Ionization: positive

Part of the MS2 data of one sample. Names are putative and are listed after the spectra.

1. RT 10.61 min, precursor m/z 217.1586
strong (>30%): 217.1584 [precursor]
medium (5-30%): 171.1165 [C13H15+ (C2H6O lost)] 199.1476 [C15H19+ (H2O lost)]
weak (<5%): 80.9478 90.9764 119.0854 [C9H11+ (C6H10O lost)] 133.1008 [C10H13+ (C5H8O lost)] 143.0853 [C11H11+ (C4H10O lost)] 145.1011 [C11H13+ (C4H8O lost)] 156.0932 157.1009 [C12H13+ (C3H8O lost)] 159.1166 [C12H15+ (C3H6O lost)] 161.0958 [C11H13O+ (C4H8 lost)] 170.1085 [C13H14+•] 173.1321 [C13H17+ (C2H4O lost)] 175.1114 [C12H15O+ (C3H6 lost)] 175.1478 [C13H19+ (C2H2O lost)] 184.1244 [C14H16+•]
2. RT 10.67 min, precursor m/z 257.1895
strong (>30%): 131.0852 [C10H11+] 133.1009 [C10H13+] 135.1165 [C10H15+] 145.1009 [C11H13+] 173.1321 [C13H17+ (C5H8O lost)] 257.1884 [precursor]
medium (5-30%): 93.0698 [C7H9+] 95.0852 [C7H11+] 105.0697 [C8H9+] 107.0852 [C8H11+] 119.0854 [C9H11+] 121.1009 [C9H13+] 123.0802 [C8H11O+] 125.0958 [C8H13O+] 147.1165 [C11H15+] 157.1009 [C12H13+] 159.1165 [C12H15+ (C6H10O lost)] 161.1321 [C12H17+ (C6H8O lost)] 171.1164 [C13H15+ (C5H10O lost)] 173.0962 [C12H13O+ (C6H12 lost)] 183.1165 [C14H15+ (C4H10O lost)] 187.1116 [C13H15O+ (C5H10 lost)] 187.1475 [C14H19+ (C4H6O lost)] 199.1472 [C15H19+ (C3H6O lost)] 201.1268 [C14H17O+ (C4H8 lost)] 215.1790 [C16H23+ (C2H2O lost)] 229.1939 [C17H25+ (CO lost)] 239.1783 [C18H23+ (H2O lost)]
3. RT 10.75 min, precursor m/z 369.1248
strong (>30%): 369.1245 [precursor]
medium (5-30%): 81.0697 [C6H9+] 91.0542 [C7H7+] 95.0854 [C7H11+] 107.0854 [C8H11+] 109.1010 [C8H13+] 133.1005 [C10H13+] 165.0697 [C13H9+] 166.0773 [C13H10+•] 261.0669 [C14H14O3P+] 324.3245 351.2301
weak (<5%): 93.0698 [C7H9+] 105.0699 [C8H9+] 109.0647 [C7H9O+] 119.0853 [C9H11+] 121.1010 [C9H13+] 123.1167 [C9H15+] 131.0852 [C10H11+] 135.0801 [C9H11O+] 135.1164 [C10H15+] 137.0957 [C9H13O+] 145.1011 [C11H13+] 149.0957 [C10H13O+] 157.1010 [C12H13+] 171.1165 [C13H15+] 181.1011 [C14H13+] 279.0772 [C14H16O4P+ (C7H6 lost)]
4. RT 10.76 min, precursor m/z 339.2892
strong (>30%): 81.0699 [C6H9+] 83.0855 [C6H11+] 93.0696 [C7H9+] 95.0853 [C7H11+] 107.0852 [C8H11+] 109.1010 [C8H13+] 121.1009 [C9H13+] 123.1166 [C9H15+] 135.1164 [C10H15+] 149.1322 [C11H17+] 151.1479 [C11H19+] 321.2779 [C21H37O2+ (H2O lost)]
medium (5-30%): 79.0542 [C6H7+] 97.1010 [C7H13+] 105.0698 [C8H9+] 119.0855 [C9H11+] 133.1009 [C10H13+] 137.0959 [C9H13O+] 137.1324 [C10H17+] 139.1114 [C9H15O+] 147.1169 [C11H15+] 157.1011 [C12H13+] 159.1158 [C12H15+] 161.1322 [C12H17+] 163.1479 [C12H19+] 175.1481 [C13H19+] 303.2676 [C21H35O+ (2 H2O lost)] 339.2888 [precursor]
5. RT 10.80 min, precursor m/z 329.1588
strong (>30%): 81.0699 [C6H9+] 93.0697 [C7H9+] 95.0853 [C7H11+] 105.0695 [C8H9+] 107.0849 [C8H11+] 109.1011 [C8H13+] 121.1009 [C9H13+] 127.0389 [C6H7O3+] 129.0178 [C5H5O4+] 147.1167 [C11H15+] 157.0126 [C6H5O5+] 157.1010 [C12H13+] 159.1163 [C12H15+]
medium (5-30%): 95.0490 [C6H7O+] 119.0854 [C9H11+] 131.0853 [C10H11+] 133.1010 [C10H13+] 137.0961 [C9H13O+] 139.0022 145.1009 [C11H13+] 169.1010 [C13H13+] 171.1166 [C13H15+] 183.1169 [C14H15+] 185.0804 [C9H13O4+] 187.1478 [C14H19+] 297.1838 311.1997 311.2358
6. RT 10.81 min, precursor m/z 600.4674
strong (>30%): 89.0596 [C4H9O2+] 133.0856 [C6H13O3+]
medium (5-30%): 85.1011 [C6H13+] 87.0439 [C4H7O2+] 117.0907 [C6H13O2+] 177.1118 [C8H17O4+] 257.2470 [C16H33O2+] 583.4404 [C30H63O10+ (NH3 lost)]
weak (<5%): 97.1010 [C7H13+]
7. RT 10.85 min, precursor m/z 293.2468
strong (>30%): 95.0853 [C7H11+] 201.1633 257.2257 [C19H29+ (2 H2O lost)] 275.2361 [C19H31O+ (H2O lost)]
medium (5-30%): 81.0698 [C6H9+] 83.0855 [C6H11+] 93.0698 [C7H9+] 107.0854 [C8H11+] 109.1010 [C8H13+] 111.0804 [C7H11O+] 119.0852 [C9H11+] 121.1010 [C9H13+] 123.1164 [C9H15+] 133.1008 [C10H13+] 135.1164 [C10H15+] 145.1007 [C11H13+] 147.1164 [C11H15+] 149.0231 149.1325 [C11H17+] 159.1164 [C12H15+] 161.1323 [C12H17+] 163.1478 [C12H19+] 173.1322 175.1478 [C13H19+] 187.1481 217.1953 [C16H25+ (C3H8O2 lost)] 231.2102 [C17H27+ (C2H6O2 lost)] 293.2426
8. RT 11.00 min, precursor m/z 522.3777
strong (>30%): 504.3673 [C30H50NO5+ (H2O lost)] 522.3798 [precursor]
medium (5-30%): 81.0697 [C6H9+] 93.0697 [C7H9+] 95.0851 [C7H11+] 105.0696 [C8H9+] 107.0854 [C8H11+] 109.1011 [C8H13+] 114.0910 [C6H12NO+] 119.0854 [C9H11+] 121.1011 [C9H13+] 133.1008 [C10H13+] 147.1162 [C11H15+] 159.1168 [C12H15+]
weak (<5%): 83.0855 [C6H11+] 85.0646 [C5H9O+] 89.0596 95.0490 [C6H7O+] 98.0964 [C6H12N+] 109.0647 [C7H9O+] 123.1168 [C9H15+] 125.0955 [C8H13O+] 135.1166 [C10H15+] 145.1011 [C11H13+] 161.1322 [C12H17+] 171.1170 [C13H15+] 173.1327 [C13H17+] 486.3590
9. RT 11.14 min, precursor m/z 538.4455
strong (>30%): 76.0394 [C2H6NO2+] 121.1010 [C9H13+] 237.2208 [C16H29O+] 282.2751 283.2820 312.2518 [C18H34NO3+]
medium (5-30%): 81.0697 [C6H9+] 83.0854 [C6H11+] 91.0576 93.0696 [C7H9+] 95.0852 [C7H11+] 97.1010 [C7H13+] 107.0852 [C8H11+] 109.1011 [C8H13+] 111.0801 [C7H11O+] 119.0854 [C9H11+] 133.1009 [C10H13+] 135.1166 [C10H15+] 149.1321 [C11H17+] 219.2100 [C16H27+] 236.9912 265.1211 285.0091 286.0093 297.1481 330.2629 [C18H36NO4+] 356.0694 475.1259
10. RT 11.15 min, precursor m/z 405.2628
strong (>30%): 81.0700 [C6H9+] 91.0540 [C7H7+] 95.0853 [C7H11+] 109.1010 [C8H13+] 149.0231 [C8H5O3+] 167.0850 [C13H11+] 387.2682
medium (5-30%): 83.0854 [C6H11+] 93.0695 [C7H9+] 97.1012 [C7H13+] 105.0697 [C8H9+] 107.0854 [C8H11+] 111.0807 [C7H11O+] 119.0853 [C9H11+] 121.1012 [C9H13+] 123.1166 [C9H15+] 133.1008 [C10H13+] 135.1164 [C10H15+] 145.1008 [C11H13+] 147.1165 [C11H15+] 151.1118 [C10H15O+] 157.1008 [C12H13+] 159.1168 [C12H15+] 163.1115 [C11H15O+] 173.0957 [C12H13O+] 207.1174 [C16H15+] 209.1317 [C16H17+] 221.1320 [C17H17+]
11. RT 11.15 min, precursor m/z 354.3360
strong (>30%): 81.0698 [C6H9+] 83.0854 [C6H11+] 95.0853 [C7H11+] 97.1010 [C7H13+] 109.1009 [C8H13+] 111.1165 [C8H15+] 319.2984 [C22H39O+ (H2O + NH3 lost)] 354.3360 [precursor]
medium (5-30%): 85.1010 [C6H13+] 93.0698 [C7H9+] 103.0751 107.0854 [C8H11+] 111.0803 [C7H11O+] 119.0852 121.1009 [C9H13+] 123.1164 [C9H15+] 125.1322 [C9H17+] 133.1008 135.1164 [C10H15+] 137.1321 147.1165 149.1322 [C11H17+] 155.1426 161.1321 175.1476 301.2879 309.3140 337.3088 [C22H41O2+ (NH3 lost)]
12. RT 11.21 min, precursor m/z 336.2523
strong (>30%): 224.1279 [C12H18NO3+] 336.2525 [precursor]
medium (5-30%): 81.0698 [C6H9+] 83.0856 [C6H11+] 85.1010 [C6H13+] 89.0597 95.0853 [C7H11+] 97.1011 [C7H13+] 107.0853 [C8H11+] 109.0649 [C7H9O+] 109.1008 [C8H13+] 121.1010 [C9H13+] 123.1166 [C9H15+] 151.0968 319.2998
weak (<5%): 79.0545 [C6H7+] 97.0648 [C6H9O+] 100.0762 [C5H10NO+] 119.0848 [C9H11+] 135.1165 [C10H15+] 165.1635 [C12H21+] 169.2160 178.7947 180.1389 [C11H18NO+] 301.2878 304.2355 318.2852 321.6518
13. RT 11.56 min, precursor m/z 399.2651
strong (>30%): 175.0151 [C6H8O4P+] 199.0728
medium (5-30%): 83.0854 [C6H11+] 101.0965 [C6H13O+] 299.1610 381.3138
weak (<5%): 143.0102
14. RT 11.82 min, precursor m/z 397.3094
strong (>30%): 285.1841 [C19H25O2+] 341.2471 [C23H33O2+ (C4H8 lost)] 397.3093 [precursor]
medium (5-30%): 83.0855 [C6H11+] 109.1009 [C8H13+] 111.0802 [C7H11O+] 167.1425 [C11H19O+] 179.1422 [C12H19O+] 211.1114 [C15H15O+] 229.1224 [C15H17O2+] 257.1891 [C18H25O+] 267.1737 [C19H23O+] 271.1689 [C18H23O2+] 339.2314 [C23H31O2+ (C4H10 lost)]
weak (<5%): 95.0852 [C7H11+] 151.1116 [C10H15O+]
15. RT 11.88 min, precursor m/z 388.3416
strong (>30%): 101.0595 [C5H9O2+] 111.0439 [C6H7O2+] 129.0543 [C6H9O3+] 147.0649 [C6H11O4+]
medium (5-30%): 81.0699 [C6H9+] 89.0597 276.1589
16. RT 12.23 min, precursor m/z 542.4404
strong (>30%): 76.0394 [C2H6NO2+] 284.2211 [C16H30NO3+]
medium (5-30%): 81.0698 [C6H9+] 83.0855 [C6H11+] 95.0854 [C7H11+] 97.1010 [C7H13+] 107.0854 [C8H11+] 109.1010 [C8H13+] 111.1167 [C8H15+] 121.1009 [C9H13+] 135.1165 [C10H15+] 149.1322 [C11H17+] 191.1789 [C14H23+] 209.1895 [C14H25O+] 298.2367 [C17H32NO3+] 302.2314 [C16H32NO4+]
weak (<5%): 93.0697 [C7H9+]
17. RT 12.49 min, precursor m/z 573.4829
strong (>30%): 76.0394 [C2H6NO2+] 298.2366 [C17H32NO3+]
medium (5-30%): 81.0699 [C6H9+] 83.0855 [C6H11+] 95.0854 [C7H11+] 97.1009 [C7H13+] 109.1010 [C8H13+] 121.1009 [C9H13+] 123.1165 [C9H15+] 135.1165 [C10H15+] 149.1321 [C11H17+] 205.1946 [C15H25+] 223.2052 [C15H27O+] 316.2473 [C17H34NO4+]
18. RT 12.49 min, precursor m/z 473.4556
strong (>30%): 81.0699 [C6H9+] 83.0854 [C6H11+] 95.0854 [C7H11+] 97.1010 [C7H13+] 109.1010 [C8H13+] 111.1167 [C8H15+] 123.1165 [C9H15+]
medium (5-30%): 85.1009 [C6H13+] 93.0696 [C7H9+] 107.0848 [C8H11+] 121.1007 [C9H13+] 125.1323 [C9H17+] 135.1163 [C10H15+] 137.1325 [C10H17+] 375.3981 [C27H51+ (C2H10O4 lost)] 401.4163 419.4247 [C29H55O+ (3 H2O lost)]
weak (<5%): 85.0646 [C5H9O+] 139.1480 [C10H19+] 149.1323 [C11H17+]
19. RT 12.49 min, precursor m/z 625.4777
strong (>30%): 106.0497 [C3H8NO3+] 145.0606 [C5H9N2O3+] 252.2314 [C16H30NO+] 280.2261 [C17H30NO2+] 367.2570
medium (5-30%): 81.0699 [C6H9+] 83.0855 [C6H11+] 89.0594 95.0856 [C7H11+] 97.1011 [C7H13+] 107.0857 [C8H11+] 109.1010 [C8H13+] 116.0340 [C4H6NO3+] 121.1007 [C9H13+] 123.1167 [C9H15+] 135.1160 [C10H15+] 149.1324 [C11H17+] 205.1951 [C15H25+] 223.2058 [C15H27O+] 270.2431 [C16H32NO2+] 294.2429 [C18H32NO2+] 298.2375 [C17H32NO3+] 385.2705 607.4662 [C35H63N2O6+ (H2O lost)]
weak (<5%): 184.1679 188.0021 231.7870
20. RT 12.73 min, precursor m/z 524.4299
strong (>30%): 76.0394 [C2H6NO2+] 284.2211 [C16H30NO3+] 298.2367 [C17H32NO3+]
medium (5-30%): 79.0543 [C6H7+] 81.0699 [C6H9+] 83.0855 [C6H11+] 93.0698 [C7H9+] 95.0854 [C7H11+] 97.1010 [C7H13+] 107.0852 [C8H11+] 109.1010 [C8H13+] 111.1167 [C8H15+] 121.1009 [C9H13+] 123.1164 [C9H15+] 135.1164 [C10H15+] 149.1321 [C11H17+] 191.1794 [C14H23+] 205.1948 [C15H25+] 209.1896 [C14H25O+] 223.2054 [C15H27O+] 302.2312 [C16H32NO4+] 316.2476 [C17H34NO4+]

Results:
1 (217.1586): Composition C15H21O+; not identified further. Confidence 1.00.
2 (257.1895): Composition C18H25O+; not identified further. Confidence 1.00.
3 (369.1248): Ion C21H22O4P+, likely [M+H]+ of C21H21O4P; structure open.
Possible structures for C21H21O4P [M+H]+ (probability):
Tris(4-methylphenyl) phosphate, Cc1ccc(OP(=O)(Oc2ccc(C)cc2)Oc2ccc(C)cc2)cc1: 0.20
Tri-o-tolyl phosphate, Cc1ccccc1OP(=O)(Oc1ccccc1C)Oc1ccccc1C: 0.16
Tri-m-Tolyl Phosphate, Cc1cccc(OP(=O)(Oc2cccc(C)c2)Oc2cccc(C)c2)c1: 0.08
none of these: 0.56
4 (339.2892): Composition C21H39O3+; not identified further. Confidence 0.99.
5 (329.1588): Composition C16H25O7+; not identified further.
6 (600.4674): Ion C30H66NO10+, likely [M+NH4]+ of C30H62O10; structure open. Confidence 0.97.
Possible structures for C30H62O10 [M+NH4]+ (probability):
CCCCCCCCCCOCC(C)OCC(C)OCCOCCOCCOCCOCCOCCOCCO: 0.51
Polidocanol, CCCCCCCCCCCCOCCOCCOCCOCCOCCOCCOCCOCCOCCO: 0.03
none of these: 0.46
7 (293.2468): Ion C19H33O2+, likely [M+H]+ of C19H32O2; structure open.
8 (522.3777): Ion C30H52NO6+, likely [M+H]+ of C30H51NO6; structure open.
9 (538.4455): Ion C32H60NO5+, likely [M+H]+ of C32H59NO5; structure open. Likely class: Carboxylic acids and derivatives.
Possible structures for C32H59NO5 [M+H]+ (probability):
2-[8-[(Z)-tetradec-9-enoyl]oxyhexadecanoylamino]acetic acid, CCCCC=CCCCCCCCC(=O)OC(CCCCCCCC)CCCCCCC(=O)NCC(=O)O: 0.13
CCCCCC=CCCCCCCCC(=O)OC(CCCCCCC)CCCCCCC(=O)NCC(=O)O: 0.05
none of these: 0.82
10 (405.2628): Ion C24H37O5+, likely [M+H]+ of C24H36O5; structure open. Confidence 0.91.
11 (354.3360): Level 3: related to the [M+H]+ ion of a known compound, NCCCCCCCCCCCCCCCC(=O)C1CCCCC1, with +O (+15.9949 Da). That gives C22H43NO2 ([M+H]+). The formula is firmer than the structure.
12 (336.2523): Composition C20H34NO3+; not identified further.
13 (399.2651): Ion C22H40O4P+, likely [M+H]+ of C22H39O4P; structure open. Confidence 0.96.
Possible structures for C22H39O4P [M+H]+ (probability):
bis(2-ethylhexyl) phenyl phosphate, CCCCC(CC)COP(=O)(OCC(CC)CCCC)Oc1ccccc1: 0.19
bis(6-methylheptyl) phenyl phosphate, CC(C)CCCCCOP(=O)(OCCCCCC(C)C)Oc1ccccc1: 0.17
dioctyl phenyl phosphate, CCCCCCCCOP(=O)(OCCCCCCCC)Oc1ccccc1: 0.10
hexadecyl phenyl hydrogen phosphate, CCCCCCCCCCCCCCCCOP(=O)(O)Oc1ccccc1: 0.04
phenyl bis(2,4,4-trimethylpentan-2-yl) phosphate, CC(C)(C)CC(C)(C)OP(=O)(Oc1ccccc1)OC(C)(C)CC(C)(C)C: 0.03
none of these: 0.47
14 (397.3094): Best ion formula, uncertain: C27H41O2+.
15 (388.3416): [M+NH4]+ of C22H42O4: Di(2-ethylhexyl) adipate, CCCCC(CC)COC(=O)CCCCC(=O)OCC(CC)CCCC. Confidence 0.90.
Possible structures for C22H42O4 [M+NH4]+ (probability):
Di(2-ethylhexyl) adipate, CCCCC(CC)COC(=O)CCCCC(=O)OCC(CC)CCCC: 0.90
none of these: 0.10
16 (542.4404): Composition C31H60NO6+; not identified further. Likely class: Carboxylic acids and derivatives.
17 (573.4829): Composition C32H65N2O6+; not identified further.
18 (473.4556): Ion C29H61O4+, likely [M+H]+ of C29H60O4; structure open.
19 (625.4777): Ion C35H65N2O7+, likely [M+H]+ of C35H64N2O7; structure open. Confidence 0.98.
Possible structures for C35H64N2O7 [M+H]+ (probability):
CCCCCC=CCCCCCCCC(=O)OC(CCCCCCC)CCCCCCC(=O)NCC(=O)NC(CO)C(=O)O: 0.16
CC(C)CCCCCCCC=CCCC(=O)OC(CCCCCCCCCC(C)C)CC(=O)NCC(=O)NC(CO)C(=O)O (in silico): 0.11
none of these: 0.73
20 (524.4299): Composition C31H58NO5+; not identified further. Confidence 1.00.
